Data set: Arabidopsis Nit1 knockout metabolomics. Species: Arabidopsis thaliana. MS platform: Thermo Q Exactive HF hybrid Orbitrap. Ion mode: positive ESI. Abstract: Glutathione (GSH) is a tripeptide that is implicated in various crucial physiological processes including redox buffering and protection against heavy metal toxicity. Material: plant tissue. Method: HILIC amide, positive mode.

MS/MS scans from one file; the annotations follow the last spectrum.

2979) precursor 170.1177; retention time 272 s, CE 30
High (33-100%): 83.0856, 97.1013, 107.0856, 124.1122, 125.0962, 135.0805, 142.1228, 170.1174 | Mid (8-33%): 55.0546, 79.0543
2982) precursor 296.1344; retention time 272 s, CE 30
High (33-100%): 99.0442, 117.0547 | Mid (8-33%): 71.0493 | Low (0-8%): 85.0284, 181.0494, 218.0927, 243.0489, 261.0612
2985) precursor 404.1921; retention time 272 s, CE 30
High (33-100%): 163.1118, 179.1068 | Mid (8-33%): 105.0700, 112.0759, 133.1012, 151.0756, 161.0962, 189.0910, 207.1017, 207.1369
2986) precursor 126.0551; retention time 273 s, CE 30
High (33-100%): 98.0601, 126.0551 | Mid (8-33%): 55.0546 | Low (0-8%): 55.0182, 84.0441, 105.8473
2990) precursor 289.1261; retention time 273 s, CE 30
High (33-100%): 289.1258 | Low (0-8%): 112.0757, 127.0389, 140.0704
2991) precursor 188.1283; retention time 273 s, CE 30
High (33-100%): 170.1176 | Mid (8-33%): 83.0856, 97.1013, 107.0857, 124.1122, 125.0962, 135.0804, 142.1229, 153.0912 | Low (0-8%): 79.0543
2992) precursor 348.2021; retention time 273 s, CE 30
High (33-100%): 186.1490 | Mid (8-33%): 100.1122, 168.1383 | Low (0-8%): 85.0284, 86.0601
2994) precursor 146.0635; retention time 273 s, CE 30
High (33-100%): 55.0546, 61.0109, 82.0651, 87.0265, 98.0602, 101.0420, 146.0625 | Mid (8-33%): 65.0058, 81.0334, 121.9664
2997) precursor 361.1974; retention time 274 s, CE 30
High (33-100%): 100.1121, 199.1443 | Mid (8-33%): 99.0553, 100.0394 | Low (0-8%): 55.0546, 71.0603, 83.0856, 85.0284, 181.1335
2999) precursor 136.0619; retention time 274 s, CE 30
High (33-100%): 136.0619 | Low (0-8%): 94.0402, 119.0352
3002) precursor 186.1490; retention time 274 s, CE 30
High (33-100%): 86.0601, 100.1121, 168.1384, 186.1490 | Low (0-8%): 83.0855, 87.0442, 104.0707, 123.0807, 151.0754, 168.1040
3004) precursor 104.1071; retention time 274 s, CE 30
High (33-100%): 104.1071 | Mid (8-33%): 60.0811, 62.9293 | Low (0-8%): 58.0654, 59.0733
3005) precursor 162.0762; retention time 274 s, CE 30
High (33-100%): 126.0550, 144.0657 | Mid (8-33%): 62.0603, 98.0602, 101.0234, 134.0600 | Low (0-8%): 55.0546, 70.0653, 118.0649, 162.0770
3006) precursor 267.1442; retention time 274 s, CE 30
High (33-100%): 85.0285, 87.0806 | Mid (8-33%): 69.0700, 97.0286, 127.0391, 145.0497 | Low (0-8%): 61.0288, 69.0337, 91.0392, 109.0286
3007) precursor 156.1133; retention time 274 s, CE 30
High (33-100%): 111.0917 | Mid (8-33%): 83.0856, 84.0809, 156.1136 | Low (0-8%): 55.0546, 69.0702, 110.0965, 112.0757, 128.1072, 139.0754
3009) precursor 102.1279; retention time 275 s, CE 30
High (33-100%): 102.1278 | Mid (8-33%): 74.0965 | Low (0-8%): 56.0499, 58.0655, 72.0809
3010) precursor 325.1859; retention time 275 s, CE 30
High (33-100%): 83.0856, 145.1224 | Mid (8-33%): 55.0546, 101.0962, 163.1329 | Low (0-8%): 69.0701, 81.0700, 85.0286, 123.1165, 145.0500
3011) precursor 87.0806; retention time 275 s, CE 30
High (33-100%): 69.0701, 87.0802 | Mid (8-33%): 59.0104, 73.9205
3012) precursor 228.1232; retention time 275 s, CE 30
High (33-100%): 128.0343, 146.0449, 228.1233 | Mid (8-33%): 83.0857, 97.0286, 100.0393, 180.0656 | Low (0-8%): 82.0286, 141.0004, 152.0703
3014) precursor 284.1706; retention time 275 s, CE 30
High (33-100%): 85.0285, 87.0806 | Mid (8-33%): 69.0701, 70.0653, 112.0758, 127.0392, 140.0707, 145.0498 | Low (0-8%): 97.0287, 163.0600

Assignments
2979 (170.1177): Composition C9H16NO2+; not identified further.
Annotated peaks: 170.1174: precursor | 142.1228: C8H16NO+ loss of CO | 135.0805: C9H11O+ loss of H2O + NH3 | 125.0962: C8H13O+ loss of CH3NO | 124.1122: C8H14N+ loss of CH2O2 | 107.0856: C8H11+ loss of CH5NO2 | 97.1013: C7H13+ loss of C2H3NO2 | 83.0856: C6H11+ loss of C3H5NO2 | 79.0543: C6H7+ loss of C3H9NO2 | 55.0546: C4H7+
2982 (296.1344): Composition C11H22NO8+; not identified further.
Annotated peaks: 117.0547: C5H9O3+ | 99.0442: C5H7O2+ | 71.0493: C4H7O+
2985 (404.1921): Composition C18H30NO9+; not identified further.
Annotated peaks: 207.1017: C12H15O3+ | 189.0910: C12H13O2+ | 179.1068: C11H15O2+ | 163.1118: C11H15O+ | 161.0962: C11H13O+ | 151.0756: C9H11O2+ | 133.1012: C10H13+ | 105.0700: C8H9+
2986 (126.0551): Composition C6H8NO2+; not identified further.
Annotated peaks: 126.0551: precursor | 98.0601: C5H8NO+ loss of CO | 84.0441: C4H6NO+ loss of C2H2O | 55.0546: C4H7+ loss of C2HNO2 | 55.0182: C3H3O+ loss of C3H5NO
2990 (289.1261): C11H22NaO7+; most likely C11H22O7 as [M+Na]+. No structure assigned. Another ion of the same compound would help confirm this.
Annotated peaks: 289.1258: precursor | 127.0389: C6H7O3+
2991 (188.1283): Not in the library, but it fragments like Azelaic acid (O=C(O)CCCCCCCC(=O)O) offset by -0.9840 = +HN -O. Ion C9H18NO3+, neutral C9H17NO3. The scaffold is a hypothesis.
Annotated peaks: 170.1176: C9H16NO2+ loss of H2O | 153.0912: C9H13O2+ loss of H2O + NH3 | 142.1229: C8H16NO+ loss of CH2O2 | 135.0804: C9H11O+ loss of 2 H2O + NH3 | 125.0962: C8H13O+ loss of CH5NO2 | 124.1122: C8H14N+ loss of CH2O2 + H2O | 107.0857: C8H11+ loss of CH7NO3 | 97.1013: C7H13+ loss of C2H5NO3 | 83.0856: C6H11+ | 79.0543: C6H7+
2992 (348.2021): Composition C16H30NO7+; not identified further.
Annotated peaks: 186.1490: C10H20NO2+ | 168.1383: C10H18NO+ | 100.1122: C6H14N+ | 86.0601: C4H8NO+
2994 (146.0635): Composition C6H12NOS+; not identified further.
Annotated peaks: 146.0625: precursor | 101.0420: C5H9S+ loss of CH3NO | 98.0602: C5H8NO+ loss of CH4S | 87.0265: C4H7S+ loss of C2H5NO | 82.0651: C5H8N+ loss of CH4OS | 81.0334: C5H5O+ loss of CH7NS | 65.0058: CH5OS+ loss of C5H7N | 61.0109: C2H5S+ loss of C4H7NO | 55.0546: C4H7+ loss of C2H5NOS
2997 (361.1974): C16H29N2O7+; most likely C16H28N2O7 as [M+H]+. No structure assigned.
Annotated peaks: 199.1443: C10H19N2O2+ | 100.1121: C6H14N+ | 100.0394: C4H6NO2+ | 99.0553: C4H7N2O+ | 83.0856: C6H11+
2999 (136.0619): Composition C5H6N5+; not identified further.
Annotated peaks: 136.0619: precursor | 119.0352: C5H3N4+ loss of NH3 | 94.0402: C4H4N3+ loss of CH2N2
3002 (186.1490): Composition C10H20NO2+; not identified further.
Annotated peaks: 186.1490: precursor | 168.1384: C10H18NO+ loss of H2O | 123.0807: C8H11O+ loss of C2H9NO | 104.0707: C4H10NO2+ loss of C6H10 | 100.1121: C6H14N+ loss of C4H6O2 | 87.0442: C4H7O2+ loss of C6H13N | 86.0601: C4H8NO+ | 83.0855: C6H11+
3004 (104.1071): Choline, C[N+](C)(C)CCO; C5H14NO, [M]+. No standard was run. Likely class: Organonitrogen compounds.
Candidates for C5H14NO [M]+, with the chance of each: Choline, C[N+](C)(C)CCO: 91% | something else: 9%
Annotated peaks: 104.1071: precursor | 60.0811: C3H10N+ protonated trimethylamine | 58.0654: C3H8N+ dimethyliminium
3005 (162.0762): C6H12NO4+; most likely C6H11NO4 as [M+H]+. No structure assigned.
Candidates for C6H11NO4 [M+H]+, with the chance of each: 4-(2-hydroxyethylamino)-4-oxobutanoic acid, O=C(O)CCC(=O)NCCO: 32% | 4-(2-aminoethoxy)-4-oxobutanoic acid, NCCOC(=O)CCC(=O)O: 10% | something else: 58%
Annotated peaks: 162.0770: precursor | 144.0657: C6H10NO3+ loss of H2O | 126.0550: C6H8NO2+ loss of 2 H2O | 101.0234: C4H5O3+ loss of C2H7NO | 98.0602: C5H8NO+ loss of CH2O2 + H2O | 62.0603: C2H8NO+ | 55.0546: C4H7+
3006 (267.1442): C11H23O7+; most likely C11H22O7 as [M+H]+. No structure assigned.
Candidates for C11H22O7 [M+H]+, with the chance of each: 2-(hydroxymethyl)-6-(4-hydroxypentoxy)oxane-3,4,5-triol, CC(O)CCCOC1OC(CO)C(O)C(O)C1O: 15% | CC(CCO)COC1OC(CO)C(O)C(O)C1O (in silico): 3% | something else: 82%
Annotated peaks: 145.0497: C6H9O4+ | 127.0391: C6H7O3+ | 109.0286: C6H5O2+ | 97.0286: C5H5O2+ | 87.0806: C5H11O+ | 85.0285: C4H5O2+ | 69.0700: C5H9+ | 69.0337: C4H5O+ | 61.0288: C2H5O2+
3007 (156.1133): C7H14N3O+; most likely C7H13N3O as [M+H]+. No structure assigned.
Annotated peaks: 156.1136: precursor | 112.0757: C6H10NO+ loss of CH4N2 | 111.0917: C6H11N2+ loss of CH3NO | 84.0809: C5H10N+ loss of C2H4N2O | 83.0856: C6H11+ loss of CH3N3O
3009 (102.1279): C6H16N+; most likely C6H15N as [M+H]+. No structure assigned.
Candidates for C6H15N [M+H]+, with the chance of each: Triethylamine, CCN(CC)CC: 45% | something else: 55%
Annotated peaks: 102.1278: precursor | 74.0965: C4H12N+ loss of C2H4 | 72.0809: C4H10N+ loss of C2H6 | 58.0655: C3H8N+ loss of C3H8
3010 (325.1859): C14H29O8+; most likely C14H28O8 as [M+H]+. No structure assigned.
Annotated peaks: 163.1329: C8H19O3+ | 145.1224: C8H17O2+ | 101.0962: C6H13O+ | 85.0286: C4H5O2+ | 83.0856: C6H11+ | 55.0546: C4H7+
3011 (87.0806): Composition C5H11O+; not identified further.
Candidates for C5H10O [M+H]+, with the chance of each: Cyclopentanol, OC1CCCC1: 6% | 2-methyl-3-buten-2-ol, C=CC(C)(C)O: 6% | something else: 88%
Annotated peaks: 87.0802: precursor | 69.0701: C5H9+ loss of H2O
3012 (228.1232): Composition C11H18NO4+; not identified further.
Annotated peaks: 228.1233: precursor | 180.0656: C9H10NO3+ loss of C2H8O | 146.0449: C5H8NO4+ loss of C6H10 | 128.0343: C5H6NO3+ | 100.0393: C4H6NO2+ | 97.0286: C5H5O2+ | 83.0857: C6H11+
3014 (284.1706): Composition C11H26NO7+; not identified further. Likely class: Fatty Acyls.
Annotated peaks: 145.0498: C6H9O4+ | 127.0392: C6H7O3+ | 97.0287: C5H5O2+ | 87.0806: C5H11O+ | 85.0285: C4H5O2+ | 69.0701: C5H9+
